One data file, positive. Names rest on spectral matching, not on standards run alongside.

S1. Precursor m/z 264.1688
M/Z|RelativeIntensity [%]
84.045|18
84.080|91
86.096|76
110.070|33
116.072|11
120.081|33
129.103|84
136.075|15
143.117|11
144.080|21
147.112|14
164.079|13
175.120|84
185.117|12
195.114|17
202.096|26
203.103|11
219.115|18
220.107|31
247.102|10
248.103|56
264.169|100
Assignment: Composition C12H23N3NaO2+; not identified further. This ion alone may not settle the call. Estimated probability 0.90. Elutes at 1.0 min.
Annotated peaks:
- m/z 84.045 C4H6NO+
- m/z 84.080 C5H10N+
- m/z 86.096 C5H12N+
- m/z 110.070 C3H9N3Na+
- m/z 120.081 C8H10N+
- m/z 129.103 C6H13N2O+
- m/z 136.075 C8H10NO+
- m/z 143.117 C7H15N2O+
- m/z 144.080 C10H10N+
- m/z 147.112 C6H15N2O2+
- m/z 164.079 C6H11N3NaO+
- m/z 175.120 C9H16N2Na+
- m/z 195.114 C10H15N2O2+
- m/z 220.107 C9H15N3NaO2+
- m/z 264.169 precursor

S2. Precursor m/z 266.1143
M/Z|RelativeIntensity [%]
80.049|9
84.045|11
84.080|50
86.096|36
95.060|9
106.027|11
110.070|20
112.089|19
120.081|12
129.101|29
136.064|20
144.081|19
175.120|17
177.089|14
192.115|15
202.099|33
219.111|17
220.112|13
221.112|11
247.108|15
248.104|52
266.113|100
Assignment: Best ion formula, uncertain: C12H16N3O4+. Estimated probability 0.60. Elutes at 1.1 min.
Ranked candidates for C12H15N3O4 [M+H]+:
- O=C(O)C(Cc1cnc[nH]1)NCc1ccc(CO)o1 (0.19)
- none of these (0.81)
Annotated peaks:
- m/z 80.049 C5H6N+
- m/z 84.045 C4H6NO+
- m/z 84.080 C5H10N+
- m/z 86.096 C5H12N+
- m/z 95.060 C5H7N2+
- m/z 120.081 C8H10N+
- m/z 136.064 C7H8N2O+•
- m/z 144.081 C10H10N+
- m/z 202.099 C11H12N3O+
- m/z 248.104 C12H14N3O3+
- m/z 266.113 precursor

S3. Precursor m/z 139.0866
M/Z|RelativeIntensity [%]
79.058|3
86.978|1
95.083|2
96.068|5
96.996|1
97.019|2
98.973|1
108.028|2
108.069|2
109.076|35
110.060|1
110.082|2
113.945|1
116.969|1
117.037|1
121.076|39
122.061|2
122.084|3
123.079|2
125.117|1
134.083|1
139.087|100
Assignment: C7H11N2O+; most likely C7H10N2O as [M+H]+. No structure assigned. Estimated probability 0.91. Elutes at 1.1 min.
Ranked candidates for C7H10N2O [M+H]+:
- 2-(3-methylpyrazin-2-yl)ethanol, Cc1nccnc1CCO (0.30)
- 2-(6-methylpyrazin-2-yl)ethanol, Cc1cncc(CCO)n1 (0.21)
- 2-(5-methylpyrazin-2-yl)ethanol, Cc1cnc(CCO)cn1 (0.05)
- 3-(2-methyl-1H-imidazol-5-yl)prop-2-en-1-ol, Cc1ncc(C=CCO)[nH]1 (0.03)
- none of these (0.41)
Annotated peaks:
- m/z 109.076 C6H9N2+
- m/z 121.076 C7H9N2+
- m/z 122.061 C7H8NO+
- m/z 139.087 precursor

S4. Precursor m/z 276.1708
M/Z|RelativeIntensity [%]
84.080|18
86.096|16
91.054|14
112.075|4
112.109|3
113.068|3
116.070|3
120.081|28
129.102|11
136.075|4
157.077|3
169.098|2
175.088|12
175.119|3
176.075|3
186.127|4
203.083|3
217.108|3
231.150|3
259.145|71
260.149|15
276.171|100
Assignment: Composition C15H22N3O2+; not identified further. Likely class: Carboxylic acids and derivatives. Estimated probability 1.00. Elutes at 1.1 min.
Ranked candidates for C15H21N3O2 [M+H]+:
- 3-(4-aminobutyl)-6-benzylpiperazine-2,5-dione, NCCCCC1NC(=O)C(Cc2ccccc2)NC1=O (0.41)
- none of these (0.59)
Annotated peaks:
- m/z 86.096 C5H12N+
- m/z 91.054 C7H7+
- m/z 112.075 C6H10NO+
- m/z 116.070 C5H10NO2+
- m/z 120.081 C8H10N+
- m/z 129.102 C6H13N2O+
- m/z 136.075 C8H10NO+
- m/z 157.077 C10H9N2+
- m/z 203.083 C11H11N2O2+
- m/z 259.145 C15H19N2O2+
- m/z 276.171 precursor

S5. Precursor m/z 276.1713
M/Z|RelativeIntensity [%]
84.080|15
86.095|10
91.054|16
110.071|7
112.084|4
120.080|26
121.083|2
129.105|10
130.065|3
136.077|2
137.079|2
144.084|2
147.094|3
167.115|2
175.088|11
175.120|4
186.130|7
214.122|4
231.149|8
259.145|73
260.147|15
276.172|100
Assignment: Composition C15H22N3O2+; not identified further. Likely class: Carboxylic acids and derivatives. Estimated probability 1.00. Elutes at 1.1 min.
Ranked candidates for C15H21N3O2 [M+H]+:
- 3-(4-aminobutyl)-6-benzylpiperazine-2,5-dione, NCCCCC1NC(=O)C(Cc2ccccc2)NC1=O (0.41)
- none of these (0.59)
Annotated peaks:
- m/z 84.080 C5H10N+
- m/z 91.054 C7H7+
- m/z 110.071 C5H8N3+
- m/z 120.080 C8H10N+
- m/z 130.065 C9H8N+
- m/z 214.122 C14H16NO+
- m/z 231.149 C14H19N2O+
- m/z 259.145 C15H19N2O2+
- m/z 276.172 precursor

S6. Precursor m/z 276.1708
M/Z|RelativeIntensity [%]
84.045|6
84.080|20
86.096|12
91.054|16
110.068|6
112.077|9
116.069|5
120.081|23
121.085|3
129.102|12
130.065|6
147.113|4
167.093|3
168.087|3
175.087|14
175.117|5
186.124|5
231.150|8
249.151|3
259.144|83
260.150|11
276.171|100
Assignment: Composition C15H22N3O2+; not identified further. Likely class: Carboxylic acids and derivatives. Estimated probability 1.00. Elutes at 1.2 min.
Ranked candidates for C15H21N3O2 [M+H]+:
- 3-(4-aminobutyl)-6-benzylpiperazine-2,5-dione, NCCCCC1NC(=O)C(Cc2ccccc2)NC1=O (0.41)
- none of these (0.59)
Annotated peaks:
- m/z 84.045 C4H6NO+
- m/z 84.080 C5H10N+
- m/z 86.096 C5H12N+
- m/z 91.054 C7H7+
- m/z 120.081 C8H10N+
- m/z 129.102 C6H13N2O+
- m/z 130.065 C9H8N+
- m/z 147.113 C6H15N2O2+
- m/z 175.087 C10H11N2O+
- m/z 186.124 C8H16N3O2+
- m/z 231.150 C14H19N2O+
- m/z 259.144 C15H19N2O2+
- m/z 276.171 precursor

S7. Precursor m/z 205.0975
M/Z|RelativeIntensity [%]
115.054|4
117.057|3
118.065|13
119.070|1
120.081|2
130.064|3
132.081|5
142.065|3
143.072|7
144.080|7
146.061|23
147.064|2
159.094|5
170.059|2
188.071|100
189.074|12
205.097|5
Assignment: Neutral formula C11H12N2O2 ([M+H]+); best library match Tryptophan, SMILES NC(Cc1c[nH]c2ccccc12)C(=O)O. Ambiguous: O=C(O)CNCc1c[nH]c2ccccc12 fits too. Class: Indoles and derivatives. Elutes at 1.2 min.
Annotated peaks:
- m/z 115.054 C9H7+
- m/z 118.065 C8H8N+
- m/z 132.081 C9H10N+
- m/z 142.065 C10H8N+
- m/z 144.080 C10H10N+
- m/z 146.061 C9H8NO+
- m/z 188.071 C11H10NO2+
- m/z 205.097 precursor

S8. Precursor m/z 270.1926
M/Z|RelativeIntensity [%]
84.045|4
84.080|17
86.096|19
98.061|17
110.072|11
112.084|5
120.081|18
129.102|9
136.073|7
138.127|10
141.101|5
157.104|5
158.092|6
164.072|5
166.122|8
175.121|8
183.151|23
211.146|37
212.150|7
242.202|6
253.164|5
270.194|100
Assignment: C12H24N5O2+; most likely C12H23N5O2 as [M+H]+. No structure assigned. Likely class: Carboxylic acids and derivatives. Estimated probability 0.93. Elutes at 1.2 min.
Ranked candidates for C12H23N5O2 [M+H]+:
- cyclo(L-Leu-Arg), CC(C)CC1NC(=O)C(CCCNC(=N)N)NC1=O (0.49)
- CCC(C)C1NC(=O)C(CCCNC(=N)N)NC1=O (in silico) (0.08)
- none of these (0.43)
Annotated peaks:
- m/z 84.045 C4H6NO+
- m/z 86.096 C5H12N+
- m/z 98.061 C5H8NO+
- m/z 110.072 C5H8N3+
- m/z 120.081 C8H10N+
- m/z 158.092 C6H12N3O2+
- m/z 166.122 C8H14N4+•
- m/z 211.146 C11H19N2O2+
- m/z 270.194 precursor

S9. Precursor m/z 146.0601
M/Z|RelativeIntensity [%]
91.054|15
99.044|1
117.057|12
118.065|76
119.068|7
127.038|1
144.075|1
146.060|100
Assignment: Composition C9H8NO+; not identified further. May be an in-source fragment. Estimated probability 1.00. Elutes at 1.2 min.
Annotated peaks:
- m/z 91.054 C7H7+
- m/z 117.057 C8H7N+•
- m/z 118.065 C8H8N+
- m/z 146.060 precursor

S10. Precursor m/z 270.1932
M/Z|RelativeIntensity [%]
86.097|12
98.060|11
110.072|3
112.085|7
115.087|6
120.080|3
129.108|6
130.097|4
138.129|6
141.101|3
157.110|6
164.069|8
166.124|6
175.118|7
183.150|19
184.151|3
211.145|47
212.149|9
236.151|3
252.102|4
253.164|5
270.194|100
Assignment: C12H24N5O2+; most likely C12H23N5O2 as [M+H]+. No structure assigned. Likely class: Carboxylic acids and derivatives. Estimated probability 0.93. Elutes at 1.2 min.
Ranked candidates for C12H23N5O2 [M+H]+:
- cyclo(L-Leu-Arg), CC(C)CC1NC(=O)C(CCCNC(=N)N)NC1=O (0.49)
- CCC(C)C1NC(=O)C(CCCNC(=N)N)NC1=O (in silico) (0.08)
- none of these (0.43)
Annotated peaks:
- m/z 86.097 C5H12N+
- m/z 98.060 C5H8NO+
- m/z 110.072 C5H8N3+
- m/z 115.087 C5H11N2O+
- m/z 120.080 C8H10N+
- m/z 130.097 C5H12N3O+
- m/z 138.129 C9H16N+
- m/z 183.150 C10H19N2O+
- m/z 211.145 C11H19N2O2+
- m/z 236.151 C11H18N5O+
- m/z 270.194 precursor

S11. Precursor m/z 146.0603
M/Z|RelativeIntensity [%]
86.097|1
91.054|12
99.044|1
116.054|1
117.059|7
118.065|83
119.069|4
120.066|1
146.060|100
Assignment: Composition C9H8NO+; not identified further. May be an in-source fragment. Estimated probability 1.00. Elutes at 1.2 min.
Annotated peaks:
- m/z 91.054 C7H7+
- m/z 118.065 C8H8N+
- m/z 146.060 precursor

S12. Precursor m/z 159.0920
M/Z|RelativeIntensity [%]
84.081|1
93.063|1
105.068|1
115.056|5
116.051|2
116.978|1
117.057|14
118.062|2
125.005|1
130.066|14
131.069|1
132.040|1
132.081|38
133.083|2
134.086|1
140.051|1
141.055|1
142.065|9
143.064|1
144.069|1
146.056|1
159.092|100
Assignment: C10H11N2+; most likely C10H10N2 as [M+H]+. No structure assigned. Likely class: Indoles and derivatives. Estimated probability 0.92. Elutes at 1.2 min.
Ranked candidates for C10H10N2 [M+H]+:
- 1,2,3,4-tetrahydropyrrolo[2,3-b]indole, c1ccc2c3c([nH]c2c1)NCC3 (0.39)
- 3-(aziridin-2-yl)-1H-indole, c1ccc2c(C3CN3)c[nH]c2c1 (0.10)
- 2-(1H-indol-3-yl)ethanimine, N=CCc1c[nH]c2ccccc12 (0.06)
- none of these (0.45)
Annotated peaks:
- m/z 117.057 C8H7N+•
- m/z 130.066 C9H8N+
- m/z 132.081 C9H10N+
- m/z 142.065 C10H8N+
- m/z 159.092 precursor

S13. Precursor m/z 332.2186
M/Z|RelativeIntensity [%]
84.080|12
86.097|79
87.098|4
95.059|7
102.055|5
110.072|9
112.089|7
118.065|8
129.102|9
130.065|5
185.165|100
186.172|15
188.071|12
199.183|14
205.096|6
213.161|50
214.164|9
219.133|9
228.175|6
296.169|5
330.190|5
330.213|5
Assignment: C15H30N3O5+; most likely C15H29N3O5 as [M+H]+. No structure assigned. Estimated probability 0.96. Elutes at 1.3 min.
Annotated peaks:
- m/z 84.080 C5H10N+
- m/z 86.097 C5H12N+
- m/z 102.055 C4H8NO2+
- m/z 110.072 C5H8N3+
- m/z 118.065 C8H8N+
- m/z 129.102 C6H13N2O+
- m/z 130.065 C9H8N+
- m/z 185.165 C10H21N2O+
- m/z 213.161 C11H21N2O2+

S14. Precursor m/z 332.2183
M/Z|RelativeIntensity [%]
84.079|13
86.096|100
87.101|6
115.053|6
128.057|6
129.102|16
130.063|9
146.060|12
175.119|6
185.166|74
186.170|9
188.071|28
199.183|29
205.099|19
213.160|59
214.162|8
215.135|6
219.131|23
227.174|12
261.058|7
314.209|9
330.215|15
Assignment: C15H30N3O5+; most likely C15H29N3O5 as [M+H]+. No structure assigned. Likely class: Polypeptides. Estimated probability 0.94. Elutes at 1.3 min.
Ranked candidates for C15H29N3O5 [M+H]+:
- Ile-Val-Thr, CCC(C)C(N)C(=O)NC(C(=O)NC(C(=O)O)C(C)O)C(C)C (0.26)
- Leu-Val-Thr, CC(C)CC(N)C(=O)NC(C(=O)NC(C(=O)O)C(C)O)C(C)C (0.21)
- none of these (0.53)
Annotated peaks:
- m/z 86.096 C5H12N+
- m/z 129.102 C6H13N2O+
- m/z 146.060 C9H8NO+
- m/z 185.166 C10H21N2O+
- m/z 213.160 C11H21N2O2+
- m/z 227.174 C12H23N2O2+
- m/z 314.209 C15H28N3O4+

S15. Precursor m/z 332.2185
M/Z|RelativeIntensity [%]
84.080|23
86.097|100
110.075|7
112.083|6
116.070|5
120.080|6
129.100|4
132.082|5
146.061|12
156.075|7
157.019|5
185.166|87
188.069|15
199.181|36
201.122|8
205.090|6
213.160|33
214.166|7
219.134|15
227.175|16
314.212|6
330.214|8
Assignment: C15H30N3O5+; most likely C15H29N3O5 as [M+H]+. No structure assigned. Likely class: Polypeptides. Estimated probability 0.95. Elutes at 1.3 min.
Ranked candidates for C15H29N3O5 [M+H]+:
- Ile-Val-Thr, CCC(C)C(N)C(=O)NC(C(=O)NC(C(=O)O)C(C)O)C(C)C (0.26)
- Leu-Val-Thr, CC(C)CC(N)C(=O)NC(C(=O)NC(C(=O)O)C(C)O)C(C)C (0.21)
- none of these (0.53)
Annotated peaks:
- m/z 84.080 C5H10N+
- m/z 86.097 C5H12N+
- m/z 120.080 C8H10N+
- m/z 132.082 C9H10N+
- m/z 146.061 C9H8NO+
- m/z 185.166 C10H21N2O+
- m/z 199.181 C11H23N2O+
- m/z 213.160 C11H21N2O2+
- m/z 219.134 C9H19N2O4+
- m/z 227.175 C12H23N2O2+

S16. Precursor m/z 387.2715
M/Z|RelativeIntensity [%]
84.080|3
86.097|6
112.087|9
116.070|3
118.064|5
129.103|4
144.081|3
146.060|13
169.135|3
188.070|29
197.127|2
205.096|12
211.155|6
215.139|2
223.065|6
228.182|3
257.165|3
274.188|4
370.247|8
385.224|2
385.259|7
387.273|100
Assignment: C17H35N6O4+; most likely C17H34N6O4 as [M+H]+. No structure assigned. Likely class: Polypeptides. Estimated probability 0.92. Elutes at 1.3 min.
Annotated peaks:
- m/z 84.080 C5H10N+
- m/z 86.097 C5H12N+
- m/z 112.087 C5H10N3+
- m/z 118.064 C8H8N+
- m/z 129.103 C6H13N2O+
- m/z 144.081 C10H10N+
- m/z 146.060 C9H8NO+
- m/z 169.135 C9H17N2O+
- m/z 188.070 C11H10NO2+
- m/z 205.096 C9H11N5O+•
- m/z 211.155 C10H19N4O+
- m/z 215.139 C10H19N2O3+
- m/z 228.182 C10H22N5O+
- m/z 274.188 C11H24N5O3+
- m/z 370.247 C17H32N5O4+
- m/z 387.273 precursor

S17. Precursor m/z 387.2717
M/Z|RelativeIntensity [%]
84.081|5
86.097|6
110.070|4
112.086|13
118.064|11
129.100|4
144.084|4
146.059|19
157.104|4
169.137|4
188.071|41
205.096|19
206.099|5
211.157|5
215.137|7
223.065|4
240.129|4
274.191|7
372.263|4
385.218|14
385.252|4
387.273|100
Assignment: C17H35N6O4+; most likely C17H34N6O4 as [M+H]+. No structure assigned. Likely class: Polypeptides. Estimated probability 0.91. Elutes at 1.4 min.
Annotated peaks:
- m/z 84.081 C5H10N+
- m/z 86.097 C5H12N+
- m/z 112.086 C5H10N3+
- m/z 118.064 C8H8N+
- m/z 188.071 C11H10NO2+
- m/z 274.191 C16H24N3O+
- m/z 387.273 precursor

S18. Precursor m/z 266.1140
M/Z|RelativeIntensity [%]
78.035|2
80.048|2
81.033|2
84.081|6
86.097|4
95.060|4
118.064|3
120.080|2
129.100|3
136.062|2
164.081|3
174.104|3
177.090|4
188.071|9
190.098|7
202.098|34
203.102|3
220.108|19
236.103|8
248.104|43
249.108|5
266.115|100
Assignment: C12H16N3O4+; most likely C12H15N3O4 as [M+H]+. No structure assigned. Estimated probability 0.88. Elutes at 1.4 min.
Annotated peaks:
- m/z 78.035 C5H4N+
- m/z 84.081 C5H10N+
- m/z 86.097 C5H12N+
- m/z 95.060 C5H7N2+
- m/z 118.064 C8H8N+
- m/z 120.080 C8H10N+
- m/z 164.081 C8H10N3O+
- m/z 174.104 C10H12N3+
- m/z 188.071 C11H10NO2+
- m/z 190.098 C10H12N3O+
- m/z 202.098 C11H12N3O+
- m/z 220.108 C11H14N3O2+
- m/z 236.103 C11H14N3O3+
- m/z 248.104 C12H14N3O3+
- m/z 266.115 precursor

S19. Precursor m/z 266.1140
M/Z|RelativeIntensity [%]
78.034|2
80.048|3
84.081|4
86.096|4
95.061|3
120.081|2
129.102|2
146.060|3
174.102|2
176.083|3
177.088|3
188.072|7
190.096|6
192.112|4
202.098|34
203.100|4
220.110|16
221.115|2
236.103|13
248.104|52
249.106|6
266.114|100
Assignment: C12H16N3O4+; most likely C12H15N3O4 as [M+H]+. No structure assigned. Estimated probability 0.88. Elutes at 1.4 min.
Annotated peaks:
- m/z 84.081 C5H10N+
- m/z 86.096 C5H12N+
- m/z 95.061 C5H7N2+
- m/z 129.102 C6H13N2O+
- m/z 146.060 C9H8NO+
- m/z 177.088 C6H13N2O4+
- m/z 188.072 C11H10NO2+
- m/z 192.112 C10H14N3O+
- m/z 202.098 C11H12N3O+
- m/z 220.110 C11H14N3O2+
- m/z 236.103 C11H14N3O3+
- m/z 248.104 C12H14N3O3+
- m/z 266.114 precursor

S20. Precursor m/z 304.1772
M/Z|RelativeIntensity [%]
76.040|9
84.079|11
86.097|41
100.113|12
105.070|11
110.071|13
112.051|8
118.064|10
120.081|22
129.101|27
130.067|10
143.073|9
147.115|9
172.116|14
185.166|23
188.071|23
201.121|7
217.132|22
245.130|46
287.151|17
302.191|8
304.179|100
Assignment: Best ion formula, uncertain: C15H22N5O2+. Estimated probability 0.60. Elutes at 1.4 min.
Ranked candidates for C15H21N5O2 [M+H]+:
- N=C(N)NCCCC1NC(=O)C(Cc2ccccc2)NC1=O (0.44)
- none of these (0.56)
Annotated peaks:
- m/z 76.040 C2H6NO2+
- m/z 86.097 C5H12N+
- m/z 100.113 C6H14N+
- m/z 105.070 C8H9+
- m/z 110.071 C5H8N3+
- m/z 112.051 C4H6N3O+
- m/z 118.064 C8H8N+
- m/z 120.081 C8H10N+
- m/z 143.073 C10H9N+•
- m/z 188.071 C11H10NO2+
- m/z 217.132 C11H15N5+•
- m/z 245.130 C14H17N2O2+
- m/z 287.151 C15H19N4O2+
- m/z 304.179 precursor

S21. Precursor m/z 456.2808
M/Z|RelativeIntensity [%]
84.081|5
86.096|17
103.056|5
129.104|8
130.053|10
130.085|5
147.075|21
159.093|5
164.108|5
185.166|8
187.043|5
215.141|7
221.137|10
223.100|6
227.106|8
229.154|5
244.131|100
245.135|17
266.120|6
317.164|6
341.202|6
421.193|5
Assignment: C21H38N5O6+; most likely C21H37N5O6 as [M+H]+. No structure assigned. Estimated probability 0.93. Elutes at 1.9 min.
Annotated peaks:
- m/z 84.081 C5H10N+
- m/z 86.096 C5H12N+
- m/z 164.108 C10H14NO+
- m/z 185.166 C10H21N2O+
- m/z 229.154 C11H21N2O3+

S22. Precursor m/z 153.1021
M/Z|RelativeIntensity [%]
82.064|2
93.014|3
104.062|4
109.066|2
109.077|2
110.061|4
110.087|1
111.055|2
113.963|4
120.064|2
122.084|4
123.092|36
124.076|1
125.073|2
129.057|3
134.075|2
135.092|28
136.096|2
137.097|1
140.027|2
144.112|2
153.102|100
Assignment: C8H13N2O+; most likely C8H12N2O as [M+H]+. No structure assigned. Estimated probability 0.92. Elutes at 2.0 min.
Ranked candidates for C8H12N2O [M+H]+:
- 2-(3,6-dimethylpyrazin-2-yl)ethanol, Cc1cnc(C)c(CCO)n1 (0.30)
- 2-(5,6-dimethylpyrazin-2-yl)ethanol, Cc1ncc(CCO)nc1C (0.07)
- Cc1cnc(CCO)c(C)n1 (in silico) (0.06)
- none of these (0.57)
Annotated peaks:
- m/z 109.066 C7H9O+
- m/z 109.077 C6H9N2+
- m/z 110.061 C6H8NO+
- m/z 111.055 C5H7N2O+
- m/z 122.084 C7H10N2+•
- m/z 123.092 C7H11N2+
- m/z 135.092 C8H11N2+
- m/z 153.102 precursor

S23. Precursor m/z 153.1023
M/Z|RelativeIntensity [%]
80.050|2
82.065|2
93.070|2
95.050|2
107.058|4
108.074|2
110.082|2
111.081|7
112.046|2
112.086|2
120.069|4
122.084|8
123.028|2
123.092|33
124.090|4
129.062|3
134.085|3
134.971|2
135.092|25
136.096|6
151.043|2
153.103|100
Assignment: Composition C8H13N2O+; not identified further. Estimated probability 1.00. Elutes at 2.0 min.
Annotated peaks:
- m/z 80.050 C5H6N+
- m/z 82.065 C5H8N+
- m/z 93.070 C7H9+
- m/z 95.050 C6H7O+
- m/z 111.081 C7H11O+
- m/z 120.069 C7H8N2+•
- m/z 122.084 C7H10N2+•
- m/z 123.092 C7H11N2+
- m/z 135.092 C8H11N2+
- m/z 153.103 precursor

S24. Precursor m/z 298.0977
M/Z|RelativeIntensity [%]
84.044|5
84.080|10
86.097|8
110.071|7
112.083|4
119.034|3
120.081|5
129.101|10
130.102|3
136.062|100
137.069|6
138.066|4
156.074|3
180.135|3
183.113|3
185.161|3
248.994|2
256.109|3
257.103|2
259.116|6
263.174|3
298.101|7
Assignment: C11H16N5O3S+; most likely C11H15N5O3S as [M+H]+. No structure assigned. Estimated probability 0.90. Elutes at 2.0 min.
Ranked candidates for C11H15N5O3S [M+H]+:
- 5'-methylthioadenosine, CSCC1OC(n2cnc3c(N)ncnc32)C(O)C1O (0.10)
- CSC1C(O)C(CO)OC1n1cnc2c(N)ncnc21 (0.08)
- CC1(n2cnc3c(N)ncnc32)OC(CO)C(O)C1S (0.04)
- 2-(6-aminopurin-9-yl)-5-(1-sulfanylethyl)oxolane-3,4-diol, CC(S)C1OC(n2cnc3c(N)ncnc32)C(O)C1O (0.03)
- none of these (0.75)
Annotated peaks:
- m/z 84.044 C4H6NO+
- m/z 84.080 C5H10N+
- m/z 86.097 C5H12N+
- m/z 110.071 C5H8N3+
- m/z 120.081 C8H10N+
- m/z 136.062 C5H6N5+
- m/z 298.101 precursor

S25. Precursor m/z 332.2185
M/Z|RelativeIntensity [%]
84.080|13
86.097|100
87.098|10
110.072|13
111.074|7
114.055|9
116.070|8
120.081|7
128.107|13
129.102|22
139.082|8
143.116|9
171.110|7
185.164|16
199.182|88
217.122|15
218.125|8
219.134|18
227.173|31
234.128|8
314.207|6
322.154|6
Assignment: C15H30N3O5+; most likely C15H29N3O5 as [M+H]+. No structure assigned. Estimated probability 0.94. Elutes at 2.0 min.
Annotated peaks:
- m/z 86.097 C5H12N+
- m/z 110.072 C5H8N3+
- m/z 114.055 C5H8NO2+
- m/z 116.070 C5H10NO2+
- m/z 120.081 C8H10N+
- m/z 128.107 C7H14NO+
- m/z 129.102 C6H13N2O+
- m/z 199.182 C11H23N2O+
- m/z 217.122 C14H17O2+
- m/z 219.134 C9H19N2O4+
- m/z 314.207 C15H28N3O4+

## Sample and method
Species: Eggerthella lenta
MS platform: maXis
Preparation in this study: Anaerobic culture 72 h at 37 C in ISP2 with 1% arginine; untargeted LC-MS on a maXis QTOF.
This injection: medium: ISP2 with 1% arginine; strain: W1BHI6; setting: anaerobic, 37 C; time: 72 h; method: maXis
Dataset: UCSF E lenta cultures of 30 isolates
